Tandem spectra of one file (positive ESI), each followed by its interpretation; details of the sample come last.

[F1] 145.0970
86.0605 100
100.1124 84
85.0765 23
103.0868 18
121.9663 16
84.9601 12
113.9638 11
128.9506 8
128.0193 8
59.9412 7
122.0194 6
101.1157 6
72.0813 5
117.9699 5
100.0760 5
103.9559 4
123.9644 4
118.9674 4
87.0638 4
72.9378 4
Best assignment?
Ion C6H13N2O2+, likely [M+H]+ of C6H12N2O2; structure open. Likely class: Carboxylic acids and derivatives. Elutes at 20 s.
Structure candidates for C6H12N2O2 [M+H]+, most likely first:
  N,N'-Diacetylethylenediamine, CC(=O)NCCNC(C)=O (0.14)
  4-acetamidobutanamide, CC(=O)NCCCC(N)=O (in silico) (0.03)
  none of these (0.83)
Assigned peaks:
  103.0868 C4H11N2O+ (C2H2O lost)
  100.0760 C5H10NO+ (CH3NO lost)
  86.0605 C4H8NO+ (C2H5NO lost)
  85.0765 C4H9N2+ (C2H4O2 lost)
  72.0813 C4H10N+ (C2H3NO2 lost)

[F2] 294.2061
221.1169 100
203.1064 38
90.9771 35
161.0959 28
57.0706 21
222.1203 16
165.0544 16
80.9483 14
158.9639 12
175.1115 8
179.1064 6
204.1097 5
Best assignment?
The ion is C17H28NO3+. Elutes at 328 s.
Assigned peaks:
  221.1169 C13H17O3+ (C4H11N lost)
  179.1064 C11H15O2+
  175.1115 C12H15O+
  165.0544 C9H9O3+
  161.0959 C11H13O+
  57.0706 C4H9+

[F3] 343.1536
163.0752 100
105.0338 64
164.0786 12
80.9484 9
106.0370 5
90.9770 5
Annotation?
The ion is C20H23O5+. Possibly formed in the source. Elutes at 333 s.
Assigned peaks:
  163.0752 C10H11O2+
  105.0338 C7H5O+

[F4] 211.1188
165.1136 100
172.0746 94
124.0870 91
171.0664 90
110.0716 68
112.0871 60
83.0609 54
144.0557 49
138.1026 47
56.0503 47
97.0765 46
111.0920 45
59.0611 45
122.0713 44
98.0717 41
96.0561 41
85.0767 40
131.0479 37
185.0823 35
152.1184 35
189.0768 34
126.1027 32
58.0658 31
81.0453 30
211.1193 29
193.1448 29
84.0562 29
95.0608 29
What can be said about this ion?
The ion is C9H15N4O2+. Another ion of the same compound would help confirm this. Elutes at 480 s.
Assigned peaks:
  211.1193 C9H15N4O2+ (precursor)
  165.1136 C8H13N4+ (CH2O2 lost)
  152.1184 C8H14N3+ (CHNO2 lost)
  144.0557 C8H6N3+ (CH9NO2 lost)
  138.1026 C7H12N3+ (C2H3NO2 lost)
  131.0479 C7H5N3+•
  126.1027 C6H12N3+ (C3H3NO2 lost)
  124.0870 C6H10N3+ (C3H5NO2 lost)
  122.0713 C6H8N3+ (C3H7NO2 lost)
  112.0871 C5H10N3+ (C4H5NO2 lost)
  111.0920 C6H11N2+
  110.0716 C5H8N3+
  98.0717 C4H8N3+
  97.0765 C5H9N2+
  96.0561 C4H6N3+
  95.0608 C5H7N2+
  85.0767 C4H9N2+
  84.0562 C3H6N3+
  83.0609 C4H7N2+
  81.0453 C4H5N2+
  59.0611 C2H7N2+
  58.0658 C3H8N+
  56.0503 C3H6N+

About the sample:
Organism or sample type: Homo sapiens
Mass spectrometer: Q Exactive
Material: blood plasma
Data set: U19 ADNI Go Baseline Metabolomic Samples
Tags: plasma
